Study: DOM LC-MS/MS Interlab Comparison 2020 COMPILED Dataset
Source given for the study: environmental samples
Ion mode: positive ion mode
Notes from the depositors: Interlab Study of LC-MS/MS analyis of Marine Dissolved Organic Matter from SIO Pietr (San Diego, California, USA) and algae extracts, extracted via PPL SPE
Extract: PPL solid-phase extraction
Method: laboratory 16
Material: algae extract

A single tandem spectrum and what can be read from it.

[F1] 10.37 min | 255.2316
strong (>30%): 55.054 [C4H7+] 57.070 [C4H9+] 69.070 [C5H9+] 71.085 [C5H11+] 81.070 [C6H9+] 83.085 [C6H11+] 85.101 [C6H13+] 93.070 [C7H9+] 95.085 [C7H11+] 97.065 [C6H9O+] 97.101 [C7H13+] 107.085 [C8H11+] 109.101 [C8H13+] 121.101 [C9H13+] 125.096 [C8H13O+] 135.117 [C10H15+] 139.111 [C9H15O+] 149.132 163.148 219.210 [C16H27+ (loss of 2 H2O)] 237.221 [C16H29O+ (loss of H2O)]
medium (5-30%): 67.054 [C5H7+] 71.049 [C4H7O+] 79.054 [C6H7+] 83.049 [C5H7O+] 85.065 [C5H9O+] 111.080 [C7H11O+] 111.117 [C8H15+] 115.075 [C6H11O2+] 123.117 [C9H15+] 129.091 [C7H13O2+] 137.132 [C10H17+] 153.127 [C10H17O+] 167.143 [C11H19O+ (loss of C5H12O)] 177.164 [C13H21+ (loss of C3H10O2)] 181.158 [C12H21O+ (loss of C4H10O)]
What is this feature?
Ion formula C16H31O2+; adduct and structure open. Class: Fatty Acyls. Confidence 1.00.
